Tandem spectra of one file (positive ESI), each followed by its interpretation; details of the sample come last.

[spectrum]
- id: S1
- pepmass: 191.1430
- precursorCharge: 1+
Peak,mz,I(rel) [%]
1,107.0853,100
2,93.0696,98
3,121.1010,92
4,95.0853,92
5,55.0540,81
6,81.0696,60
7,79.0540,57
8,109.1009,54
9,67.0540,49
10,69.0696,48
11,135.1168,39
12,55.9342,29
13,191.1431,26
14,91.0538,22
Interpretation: Ion formula C13H19O+; adduct and structure open. Estimated probability 0.98. tR 612 s.
Fragment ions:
  55.0540 C4H7+ (C9H12O lost)
  67.0540 C5H7+ (C8H12O lost)
  69.0696 C5H9+ (C8H10O lost)
  79.0540 C6H7+ (C7H12O lost)
  81.0696 C6H9+ (C7H10O lost)
  91.0538 C7H7+ (C6H12O lost)
  93.0696 C7H9+ (C6H10O lost)
  95.0853 C7H11+ (C6H8O lost)
  107.0853 C8H11+ (C5H8O lost)
  109.1009 C8H13+ (C5H6O lost)
  121.1010 C9H13+ (C4H6O lost)
  135.1168 C10H15+ (C3H4O lost)
  191.1431 precursor

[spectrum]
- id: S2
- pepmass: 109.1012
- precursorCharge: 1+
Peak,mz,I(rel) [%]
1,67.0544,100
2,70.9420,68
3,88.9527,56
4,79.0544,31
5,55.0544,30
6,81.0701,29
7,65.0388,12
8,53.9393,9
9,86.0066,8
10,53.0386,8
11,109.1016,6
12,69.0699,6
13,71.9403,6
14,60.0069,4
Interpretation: Ion formula C8H13+; adduct and structure open. Estimated probability 1.00. tR 613 s.
Fragment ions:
  53.0386 C4H5+ (C4H8 lost)
  55.0544 C4H7+ (C4H6 lost)
  65.0388 C5H5+ (C3H8 lost)
  67.0544 C5H7+ (C3H6 lost)
  69.0699 C5H9+ (C3H4 lost)
  79.0544 C6H7+ (C2H6 lost)
  81.0701 C6H9+ (C2H4 lost)
  109.1016 precursor

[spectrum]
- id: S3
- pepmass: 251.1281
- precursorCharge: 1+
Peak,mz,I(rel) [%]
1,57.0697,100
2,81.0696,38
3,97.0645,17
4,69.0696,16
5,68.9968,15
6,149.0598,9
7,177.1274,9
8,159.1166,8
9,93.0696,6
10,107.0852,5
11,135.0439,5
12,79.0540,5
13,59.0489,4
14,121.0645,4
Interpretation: C14H19O4+; most likely C14H18O4 as [M+H]+. No structure assigned. Estimated probability 0.99. tR 620 s.
Fragment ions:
  57.0697 C4H9+ (C10H10O4 lost)
  59.0489 C3H7O+ (C11H12O3 lost)
  68.9968 C3HO2+ (C11H18O2 lost)
  69.0696 C5H9+ (C9H10O4 lost)
  79.0540 C6H7+ (C8H12O4 lost)
  81.0696 C6H9+ (C8H10O4 lost)
  93.0696 C7H9+ (C7H10O4 lost)
  97.0645 C6H9O+ (C8H10O3 lost)
  107.0852 C8H11+ (C6H8O4 lost)
  121.0645 C8H9O+ (C6H10O3 lost)
  135.0439 C8H7O2+ (C6H12O2 lost)
  149.0598 C9H9O2+ (C5H10O2 lost)
  159.1166 C12H15+ (C2H4O4 lost)
  177.1274 C12H17O+ (C2H2O3 lost)
Candidates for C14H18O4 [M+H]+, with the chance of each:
  0.10 3,6-ditert-butylfuro[3,2-b]furan-2,5-dione, CC(C)(C)C1=C2OC(=O)C(C(C)(C)C)=C2OC1=O
  0.07 1,4-ditert-butylfuro[3,4-c]furan-3,6-dione, CC(C)(C)C1=C2C(=O)OC(C(C)(C)C)=C2C(=O)O1
  0.06 C=CC1(C)COC(=O)C12OC(C(C)CC)=CC2=O
  0.77 none of these

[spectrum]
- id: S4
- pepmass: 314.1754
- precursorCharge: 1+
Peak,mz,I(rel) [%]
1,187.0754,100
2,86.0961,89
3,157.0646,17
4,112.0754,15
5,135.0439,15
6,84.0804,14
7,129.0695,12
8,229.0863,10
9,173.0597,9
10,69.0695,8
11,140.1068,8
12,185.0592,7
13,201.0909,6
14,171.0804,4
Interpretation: Ion formula C19H24NO3+; adduct and structure open. Class: Benzodioxoles. Estimated probability 0.95. tR 631 s.
Fragment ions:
  69.0695 C5H9+
  84.0804 C5H10N+
  86.0961 C5H12N+
  112.0754 C6H10NO+
  129.0695 C10H9+ (C9H15NO3 lost)
  135.0439 C8H7O2+ (C11H17NO lost)
  140.1068 C8H14NO+ (C11H10O2 lost)
  157.0646 C11H9O+ (C8H15NO2 lost)
  171.0804 C12H11O+ (C7H13NO2 lost)
  173.0597 C11H9O2+ (C8H15NO lost)
  185.0592 C12H9O2+ (C7H15NO lost)
  187.0754 C12H11O2+ (C7H13NO lost)
  201.0909 C13H13O2+ (C6H11NO lost)
  229.0863 C14H13O3+ (C5H11N lost)

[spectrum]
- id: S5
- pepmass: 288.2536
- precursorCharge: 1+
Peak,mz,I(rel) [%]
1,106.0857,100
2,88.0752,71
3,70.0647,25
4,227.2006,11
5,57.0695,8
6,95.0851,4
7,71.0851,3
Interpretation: Level 2: Lauryl diethanolamide | C16H33NO3 | [M+H]+ | C(CO)N(CCO)C(=O)CCCCCCCCCCC Branching and double-bond position are not determined by this spectrum. (Fatty Acyls). tR 635 s.
Fragment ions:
  57.0695 C4H9+
  70.0647 C4H8N+
  71.0851 C5H11+
  88.0752 C4H10NO+
  95.0851 C7H11+ (C9H23NO3 lost)
  106.0857 C4H12NO2+ (C12H22O lost)
  227.2006 C14H27O2+ (C2H7NO lost)

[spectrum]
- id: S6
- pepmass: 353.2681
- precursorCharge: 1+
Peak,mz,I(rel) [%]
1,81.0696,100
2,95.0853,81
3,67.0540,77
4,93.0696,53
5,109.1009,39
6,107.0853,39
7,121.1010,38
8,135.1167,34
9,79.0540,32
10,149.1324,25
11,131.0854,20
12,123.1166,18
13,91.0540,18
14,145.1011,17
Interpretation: [M+H]+ of MG 18:3, C21H36O4. Estimated probability 0.93. tR 636 s.
Fragment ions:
  67.0540 C5H7+
  79.0540 C6H7+
  81.0696 C6H9+
  91.0540 C7H7+
  93.0696 C7H9+
  95.0853 C7H11+
  107.0853 C8H11+
  109.1009 C8H13+
  121.1010 C9H13+
  123.1166 C9H15+
  131.0854 C10H11+
  135.1167 C10H15+
  145.1011 C11H13+
  149.1324 C11H17+

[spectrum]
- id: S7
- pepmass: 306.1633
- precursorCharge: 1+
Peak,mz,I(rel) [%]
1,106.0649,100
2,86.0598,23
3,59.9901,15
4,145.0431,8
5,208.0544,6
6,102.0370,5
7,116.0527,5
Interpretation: [M+H]+ of C16H23N3OS. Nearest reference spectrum buprofezin, CC(C)N1C(=O)N(c2ccccc2)CSC1=NC(C)(C)C; the fit is partial, so an isomer is as likely. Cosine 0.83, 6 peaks. tR 636 s.
Fragment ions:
  86.0598 C4H8NO+
  106.0649 C7H8N+
  116.0527 C5H10NS+ (C11H14N2O lost)
  145.0431 C5H9N2OS+ (C11H15N lost)
  208.0544 C9H10N3OS+ (C7H14 lost)

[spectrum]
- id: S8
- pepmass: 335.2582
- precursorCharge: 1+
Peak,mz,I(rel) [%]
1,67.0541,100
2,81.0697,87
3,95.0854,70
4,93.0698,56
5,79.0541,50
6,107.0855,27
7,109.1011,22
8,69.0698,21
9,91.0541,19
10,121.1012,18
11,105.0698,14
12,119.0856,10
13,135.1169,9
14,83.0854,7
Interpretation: Ion formula C21H35O3+; adduct and structure open. Estimated probability 1.00. tR 641 s.
Fragment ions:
  67.0541 C5H7+
  69.0698 C5H9+
  79.0541 C6H7+
  81.0697 C6H9+
  83.0854 C6H11+
  91.0541 C7H7+
  93.0698 C7H9+
  95.0854 C7H11+
  105.0698 C8H9+
  107.0855 C8H11+
  109.1011 C8H13+
  119.0856 C9H11+
  121.1012 C9H13+
  135.1169 C10H15+

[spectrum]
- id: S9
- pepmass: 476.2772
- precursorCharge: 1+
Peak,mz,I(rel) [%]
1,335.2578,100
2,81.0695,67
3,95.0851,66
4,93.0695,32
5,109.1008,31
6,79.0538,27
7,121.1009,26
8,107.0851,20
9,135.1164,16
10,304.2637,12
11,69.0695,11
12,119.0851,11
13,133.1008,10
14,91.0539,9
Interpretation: [M+H]+ of LPE 18:3, C23H42NO7P (rule-based lipid annotation). tR 641 s.
Fragment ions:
  69.0695 C5H9+
  79.0538 C6H7+
  81.0695 C6H9+
  91.0539 C7H7+
  93.0695 C7H9+
  95.0851 C7H11+
  107.0851 C8H11+
  109.1008 C8H13+
  119.0851 C9H11+
  121.1009 C9H13+
  133.1008 C10H13+
  135.1164 C10H15+
  304.2637 C20H34NO+ (C3H9O6P lost)
  335.2578 C21H35O3+ (C2H8NO4P lost)

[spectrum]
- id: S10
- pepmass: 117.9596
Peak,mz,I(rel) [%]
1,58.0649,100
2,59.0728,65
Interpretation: No confident match or formula. tR 651 s.

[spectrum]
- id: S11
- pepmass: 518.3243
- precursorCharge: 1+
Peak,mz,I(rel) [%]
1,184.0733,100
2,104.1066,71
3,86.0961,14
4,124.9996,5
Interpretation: Lipid: LPC 18:3 (C26H48NO7P, [M+H]+). The chain is known only by its carbons and double bonds. tR 659 s.
Fragment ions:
  86.0961 C5H12N+
  104.1066 C5H14NO+
  124.9996 C2H6O4P+
  184.0733 C5H15NO4P+

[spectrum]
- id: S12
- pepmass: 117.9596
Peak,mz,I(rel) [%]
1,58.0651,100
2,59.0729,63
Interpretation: Unassigned. tR 659 s.

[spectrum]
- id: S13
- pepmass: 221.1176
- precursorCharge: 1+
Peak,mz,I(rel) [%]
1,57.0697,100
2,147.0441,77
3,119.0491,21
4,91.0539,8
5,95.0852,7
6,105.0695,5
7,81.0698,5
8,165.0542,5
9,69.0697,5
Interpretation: Ion formula C13H17O3+; adduct and structure open. Class: Cinnamic acids and derivatives. Estimated probability 1.00. tR 661 s.
Fragment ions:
  57.0697 C4H9+ (C9H8O3 lost)
  69.0697 C5H9+ (C8H8O3 lost)
  81.0698 C6H9+ (C7H8O3 lost)
  91.0539 C7H7+ (C6H10O3 lost)
  95.0852 C7H11+ (C6H6O3 lost)
  105.0695 C8H9+ (C5H8O3 lost)
  119.0491 C8H7O+ (C5H10O2 lost)
  147.0441 C9H7O2+ (C4H10O lost)
  165.0542 C9H9O3+ (C4H8 lost)

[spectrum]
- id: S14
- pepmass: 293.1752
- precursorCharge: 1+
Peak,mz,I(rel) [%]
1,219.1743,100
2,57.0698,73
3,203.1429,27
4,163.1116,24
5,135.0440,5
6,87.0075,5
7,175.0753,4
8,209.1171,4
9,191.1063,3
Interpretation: C17H25O4+; most likely C17H24O4 as [M+H]+. No structure assigned. Estimated probability 0.99. tR 669 s.
Fragment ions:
  57.0698 C4H9+
  87.0075 C3H3O3+
  135.0440 C8H7O2+ (C9H18O2 lost)
  163.1116 C11H15O+ (C6H10O3 lost)
  203.1429 C14H19O+ (C3H6O3 lost)
  219.1743 C15H23O+ (C2H2O3 lost)
Candidates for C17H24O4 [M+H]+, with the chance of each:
  0.48 3-(3,5-ditert-butyl-4-hydroxyphenyl)-2-oxopropanoic acid, CC(C)(C)c1cc(CC(=O)C(=O)O)cc(C(C)(C)C)c1O
  0.52 none of these

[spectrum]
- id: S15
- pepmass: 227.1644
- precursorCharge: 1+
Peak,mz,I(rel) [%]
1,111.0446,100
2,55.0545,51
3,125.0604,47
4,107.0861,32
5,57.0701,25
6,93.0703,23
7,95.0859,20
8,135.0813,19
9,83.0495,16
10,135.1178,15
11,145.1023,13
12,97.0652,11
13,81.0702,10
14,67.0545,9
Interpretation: C13H23O3+; most likely C13H22O3 as [M+H]+. No structure assigned. Estimated probability 0.97. tR 685 s.
Fragment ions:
  55.0545 C4H7+ (C9H16O3 lost)
  57.0701 C4H9+ (C9H14O3 lost)
  67.0545 C5H7+ (C8H16O3 lost)
  81.0702 C6H9+ (C7H14O3 lost)
  83.0495 C5H7O+ (C8H16O2 lost)
  93.0703 C7H9+ (C6H14O3 lost)
  95.0859 C7H11+ (C6H12O3 lost)
  97.0652 C6H9O+ (C7H14O2 lost)
  107.0861 C8H11+ (C5H12O3 lost)
  111.0446 C6H7O2+ (C7H16O lost)
  125.0604 C7H9O2+ (C6H14O lost)

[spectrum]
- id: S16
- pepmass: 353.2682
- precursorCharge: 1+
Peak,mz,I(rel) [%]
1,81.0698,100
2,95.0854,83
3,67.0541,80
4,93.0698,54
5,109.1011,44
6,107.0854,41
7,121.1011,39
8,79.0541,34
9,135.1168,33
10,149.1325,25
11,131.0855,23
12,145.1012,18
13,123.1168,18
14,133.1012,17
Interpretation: [M+H]+ of MG 18:3, C21H36O4. Estimated probability 0.93. tR 694 s.
Fragment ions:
  67.0541 C5H7+
  79.0541 C6H7+
  81.0698 C6H9+
  93.0698 C7H9+
  95.0854 C7H11+
  107.0854 C8H11+
  109.1011 C8H13+
  121.1011 C9H13+
  123.1168 C9H15+
  131.0855 C10H11+
  133.1012 C10H13+
  135.1168 C10H15+
  145.1012 C11H13+
  149.1325 C11H17+

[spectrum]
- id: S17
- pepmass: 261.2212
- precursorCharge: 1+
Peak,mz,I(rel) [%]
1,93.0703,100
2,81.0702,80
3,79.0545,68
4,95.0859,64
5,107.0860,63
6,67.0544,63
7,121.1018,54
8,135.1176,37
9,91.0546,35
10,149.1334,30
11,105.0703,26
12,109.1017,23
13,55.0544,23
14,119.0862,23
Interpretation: Ion formula C18H29O+; adduct and structure open. Estimated probability 1.00. tR 695 s.
Fragment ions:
  55.0544 C4H7+
  67.0544 C5H7+ (C13H22O lost)
  79.0545 C6H7+ (C12H22O lost)
  81.0702 C6H9+ (C12H20O lost)
  91.0546 C7H7+ (C11H22O lost)
  93.0703 C7H9+ (C11H20O lost)
  95.0859 C7H11+ (C11H18O lost)
  105.0703 C8H9+ (C10H20O lost)
  107.0860 C8H11+ (C10H18O lost)
  109.1017 C8H13+ (C10H16O lost)
  119.0862 C9H11+ (C9H18O lost)
  121.1018 C9H13+ (C9H16O lost)

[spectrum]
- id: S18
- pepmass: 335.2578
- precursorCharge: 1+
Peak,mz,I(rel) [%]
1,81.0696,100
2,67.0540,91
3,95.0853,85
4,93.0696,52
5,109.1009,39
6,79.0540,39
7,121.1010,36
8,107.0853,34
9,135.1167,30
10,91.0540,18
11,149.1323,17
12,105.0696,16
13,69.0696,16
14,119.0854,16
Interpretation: Ion formula C21H35O3+; adduct and structure open. Estimated probability 1.00. tR 695 s.
Fragment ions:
  67.0540 C5H7+
  69.0696 C5H9+
  79.0540 C6H7+
  81.0696 C6H9+
  91.0540 C7H7+
  93.0696 C7H9+
  95.0853 C7H11+
  105.0696 C8H9+
  107.0853 C8H11+
  109.1009 C8H13+
  119.0854 C9H11+
  121.1010 C9H13+
  135.1167 C10H15+
  149.1323 C11H17+ (C10H18O3 lost)

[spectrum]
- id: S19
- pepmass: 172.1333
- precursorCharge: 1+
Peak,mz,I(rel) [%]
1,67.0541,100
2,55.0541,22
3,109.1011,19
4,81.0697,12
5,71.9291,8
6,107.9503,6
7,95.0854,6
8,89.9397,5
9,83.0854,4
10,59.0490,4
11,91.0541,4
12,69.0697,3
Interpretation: Ion formula C9H18NO2+; adduct and structure open. Estimated probability 0.99. tR 699 s.
Fragment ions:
  55.0541 C4H7+ (C5H11NO2 lost)
  67.0541 C5H7+ (C4H11NO2 lost)
  81.0697 C6H9+ (C3H9NO2 lost)
  95.0854 C7H11+ (C2H7NO2 lost)
  109.1011 C8H13+ (CH5NO2 lost)

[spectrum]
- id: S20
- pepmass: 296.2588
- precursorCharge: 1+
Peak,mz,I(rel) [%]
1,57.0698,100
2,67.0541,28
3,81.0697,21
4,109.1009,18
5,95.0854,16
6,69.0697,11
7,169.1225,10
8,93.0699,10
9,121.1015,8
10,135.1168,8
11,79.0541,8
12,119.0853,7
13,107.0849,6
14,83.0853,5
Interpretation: Ion formula C18H34NO2+; adduct and structure open. Estimated probability 0.99. tR 701 s.
Fragment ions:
  57.0698 C4H9+
  67.0541 C5H7+
  69.0697 C5H9+
  79.0541 C6H7+
  81.0697 C6H9+
  83.0853 C6H11+
  93.0699 C7H9+
  95.0854 C7H11+
  107.0849 C8H11+ (C10H23NO2 lost)
  109.1009 C8H13+ (C10H21NO2 lost)
  119.0853 C9H11+ (C9H23NO2 lost)
  121.1015 C9H13+ (C9H21NO2 lost)
  135.1168 C10H15+ (C8H19NO2 lost)
  169.1225 C10H17O2+ (C8H17N lost)

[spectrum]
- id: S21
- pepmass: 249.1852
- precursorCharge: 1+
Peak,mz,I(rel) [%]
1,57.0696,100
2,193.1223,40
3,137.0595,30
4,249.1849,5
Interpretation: Ion formula C16H25O2+; adduct and structure open. Estimated probability 1.00. tR 706 s.
Fragment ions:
  57.0696 C4H9+ (C12H16O2 lost)
  137.0595 C8H9O2+ (C8H16 lost)
  193.1223 C12H17O2+ (C4H8 lost)
  249.1849 precursor

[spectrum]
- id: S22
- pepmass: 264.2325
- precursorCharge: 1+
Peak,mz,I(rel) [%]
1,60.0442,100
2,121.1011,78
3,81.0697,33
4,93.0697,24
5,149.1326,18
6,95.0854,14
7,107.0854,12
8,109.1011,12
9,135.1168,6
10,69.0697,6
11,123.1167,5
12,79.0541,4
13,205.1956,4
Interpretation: Ion formula C17H30NO+; adduct and structure open. Class: Prenol lipids. Estimated probability 1.00. tR 717 s.
Fragment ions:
  60.0442 C2H6NO+
  69.0697 C5H9+ (C12H21NO lost)
  79.0541 C6H7+ (C11H23NO lost)
  81.0697 C6H9+ (C11H21NO lost)
  93.0697 C7H9+ (C10H21NO lost)
  95.0854 C7H11+ (C10H19NO lost)
  107.0854 C8H11+ (C9H19NO lost)
  109.1011 C8H13+ (C9H17NO lost)
  121.1011 C9H13+ (C8H17NO lost)
  123.1167 C9H15+ (C8H15NO lost)
  135.1168 C10H15+ (C7H15NO lost)
  149.1326 C11H17+ (C6H13NO lost)
Candidates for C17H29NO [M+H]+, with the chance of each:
  0.16 CC(=O)NC1(C)CCC(C(C)=CC=CC(C)C)CC1
  0.06 CC(=O)NC(C)(CCC=C(C)C)C1CC=C(C)CC1 (in silico)
  0.04 CC(=O)NC12CCCC(C)(CCC3C1CC3(C)C)C2
  0.74 none of these

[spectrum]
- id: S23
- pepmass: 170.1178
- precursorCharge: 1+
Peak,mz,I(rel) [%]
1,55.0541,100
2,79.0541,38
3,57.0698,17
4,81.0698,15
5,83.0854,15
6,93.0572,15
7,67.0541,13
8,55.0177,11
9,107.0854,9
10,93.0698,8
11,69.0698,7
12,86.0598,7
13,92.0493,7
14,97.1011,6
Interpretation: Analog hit: Azelaic acid | O=C(O)CCCCCCCC(=O)O | [M+H-H2O]+ | delta -0.9840 | +HN -O. (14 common, 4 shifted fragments) Ion formula C9H16NO2+. Suggests O replaced by NH (such as acid to amide). The link is tentative. tR 722 s.
Fragment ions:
  55.0177 C3H3O+ (C6H13NO lost)
  55.0541 C4H7+ (C5H9NO2 lost)
  67.0541 C5H7+ (C4H9NO2 lost)
  69.0698 C5H9+ (C4H7NO2 lost)
  79.0541 C6H7+ (C3H9NO2 lost)
  81.0698 C6H9+ (C3H7NO2 lost)
  83.0854 C6H11+ (C3H5NO2 lost)
  86.0598 C4H8NO+ (C5H8O lost)
  93.0698 C7H9+ (C2H7NO2 lost)
  97.1011 C7H13+ (C2H3NO2 lost)
  107.0854 C8H11+ (CH5NO2 lost)

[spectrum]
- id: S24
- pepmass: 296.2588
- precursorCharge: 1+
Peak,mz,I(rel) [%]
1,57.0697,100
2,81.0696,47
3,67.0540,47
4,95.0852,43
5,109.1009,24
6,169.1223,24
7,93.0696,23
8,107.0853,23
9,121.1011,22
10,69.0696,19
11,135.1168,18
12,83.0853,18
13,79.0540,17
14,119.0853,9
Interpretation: Ion formula C18H34NO2+; adduct and structure open. Estimated probability 0.99. tR 731 s.
Fragment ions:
  57.0697 C4H9+
  67.0540 C5H7+
  69.0696 C5H9+
  79.0540 C6H7+
  81.0696 C6H9+
  83.0853 C6H11+
  93.0696 C7H9+
  95.0852 C7H11+
  107.0853 C8H11+ (C10H23NO2 lost)
  109.1009 C8H13+ (C10H21NO2 lost)
  119.0853 C9H11+ (C9H23NO2 lost)
  121.1011 C9H13+ (C9H21NO2 lost)
  135.1168 C10H15+ (C8H19NO2 lost)
  169.1223 C10H17O2+ (C8H17N lost)

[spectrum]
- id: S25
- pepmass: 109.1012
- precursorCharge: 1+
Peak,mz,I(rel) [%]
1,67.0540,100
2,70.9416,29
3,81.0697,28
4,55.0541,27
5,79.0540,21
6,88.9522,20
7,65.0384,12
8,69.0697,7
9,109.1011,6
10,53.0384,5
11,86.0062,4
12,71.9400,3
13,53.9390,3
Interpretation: Ion formula C8H13+; adduct and structure open. Estimated probability 1.00. tR 732 s.
Fragment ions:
  53.0384 C4H5+ (C4H8 lost)
  55.0541 C4H7+ (C4H6 lost)
  65.0384 C5H5+ (C3H8 lost)
  67.0540 C5H7+ (C3H6 lost)
  69.0697 C5H9+ (C3H4 lost)
  79.0540 C6H7+ (C2H6 lost)
  81.0697 C6H9+ (C2H4 lost)
  109.1011 precursor

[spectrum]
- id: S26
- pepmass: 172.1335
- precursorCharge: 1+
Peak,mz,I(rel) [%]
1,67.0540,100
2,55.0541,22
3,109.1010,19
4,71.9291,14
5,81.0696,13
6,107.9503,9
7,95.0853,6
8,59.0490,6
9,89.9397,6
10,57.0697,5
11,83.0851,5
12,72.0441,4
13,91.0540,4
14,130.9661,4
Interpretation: Ion formula C9H18NO2+; adduct and structure open. Estimated probability 0.99. tR 743 s.
Fragment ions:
  55.0541 C4H7+ (C5H11NO2 lost)
  57.0697 C4H9+ (C5H9NO2 lost)
  59.0490 C3H7O+ (C6H11NO lost)
  67.0540 C5H7+ (C4H11NO2 lost)
  72.0441 C3H6NO+ (C6H12O lost)
  81.0696 C6H9+ (C3H9NO2 lost)
  83.0851 C6H11+ (C3H7NO2 lost)
  91.0540 C7H7+ (C2H11NO2 lost)
  95.0853 C7H11+ (C2H7NO2 lost)
  109.1010 C8H13+ (CH5NO2 lost)

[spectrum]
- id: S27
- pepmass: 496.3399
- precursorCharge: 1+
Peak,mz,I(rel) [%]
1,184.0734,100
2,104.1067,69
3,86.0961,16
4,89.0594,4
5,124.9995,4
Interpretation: Level 3: LPC 16:0 | C24H50NO7P | [M+H]+. tR 745 s.
Fragment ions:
  86.0961 C5H12N+
  104.1067 C5H14NO+
  184.0734 C5H15NO4P+

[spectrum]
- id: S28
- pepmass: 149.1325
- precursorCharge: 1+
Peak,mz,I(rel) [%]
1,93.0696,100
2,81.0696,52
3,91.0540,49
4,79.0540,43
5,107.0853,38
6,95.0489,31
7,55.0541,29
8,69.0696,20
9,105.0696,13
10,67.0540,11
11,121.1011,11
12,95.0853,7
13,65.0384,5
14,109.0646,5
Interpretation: Ion formula C11H17+; adduct and structure open. Estimated probability 1.00. tR 748 s.
Fragment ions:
  55.0541 C4H7+ (C7H10 lost)
  65.0384 C5H5+ (C6H12 lost)
  67.0540 C5H7+ (C6H10 lost)
  69.0696 C5H9+ (C6H8 lost)
  79.0540 C6H7+ (C5H10 lost)
  81.0696 C6H9+ (C5H8 lost)
  91.0540 C7H7+ (C4H10 lost)
  93.0696 C7H9+ (C4H8 lost)
  95.0853 C7H11+ (C4H6 lost)
  105.0696 C8H9+ (C3H8 lost)
  107.0853 C8H11+ (C3H6 lost)
  121.1011 C9H13+ (C2H4 lost)

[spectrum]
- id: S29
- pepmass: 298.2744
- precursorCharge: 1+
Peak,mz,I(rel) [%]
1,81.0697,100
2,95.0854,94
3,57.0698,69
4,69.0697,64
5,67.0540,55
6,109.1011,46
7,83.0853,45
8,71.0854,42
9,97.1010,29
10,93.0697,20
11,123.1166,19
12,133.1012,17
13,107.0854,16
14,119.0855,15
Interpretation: Ion formula C18H36NO2+; adduct and structure open. Estimated probability 1.00. tR 755 s.
Fragment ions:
  57.0698 C4H9+
  67.0540 C5H7+
  69.0697 C5H9+
  71.0854 C5H11+
  81.0697 C6H9+
  83.0853 C6H11+
  93.0697 C7H9+
  95.0854 C7H11+
  97.1010 C7H13+
  107.0854 C8H11+ (C10H25NO2 lost)
  109.1011 C8H13+ (C10H23NO2 lost)
  119.0855 C9H11+ (C9H25NO2 lost)
  123.1166 C9H15+ (C9H21NO2 lost)
  133.1012 C10H13+ (C8H23NO2 lost)

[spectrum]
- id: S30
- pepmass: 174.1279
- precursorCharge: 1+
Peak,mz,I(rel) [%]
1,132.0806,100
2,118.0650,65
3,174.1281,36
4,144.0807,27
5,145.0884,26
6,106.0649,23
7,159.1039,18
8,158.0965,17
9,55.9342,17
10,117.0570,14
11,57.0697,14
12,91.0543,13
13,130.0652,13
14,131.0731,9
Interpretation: [M+H]+, C12H15N, CC1=CC(C)(C)Nc2ccccc21, 2,2,4-Trimethyl-1,2-dihydroquinoline [level 2] Isomers are not excluded. (Quinolines and derivatives). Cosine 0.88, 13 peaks. tR 760 s.
Fragment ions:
  57.0697 C4H9+ (C8H7N lost)
  91.0543 C7H7+ (C5H9N lost)
  106.0649 C7H8N+ (C5H8 lost)
  117.0570 C8H7N+•
  118.0650 C8H8N+ (C4H8 lost)
  130.0652 C9H8N+ (C3H8 lost)
  132.0806 C9H10N+ (C3H6 lost)
  144.0807 C10H10N+ (C2H6 lost)
  145.0884 C10H11N+•
  158.0965 C11H12N+ (CH4 lost)
  159.1039 C11H13N+•
  174.1281 precursor

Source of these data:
Species: Piper
Instrument: Orbitrap ID-X
Preparation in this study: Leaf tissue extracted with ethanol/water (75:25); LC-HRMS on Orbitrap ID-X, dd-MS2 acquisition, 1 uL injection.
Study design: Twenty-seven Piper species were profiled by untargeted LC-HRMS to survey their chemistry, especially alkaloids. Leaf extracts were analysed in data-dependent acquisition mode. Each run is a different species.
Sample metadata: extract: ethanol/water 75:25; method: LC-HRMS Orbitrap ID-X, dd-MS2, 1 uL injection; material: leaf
Project: Piper Plants LC-HRMS Screening
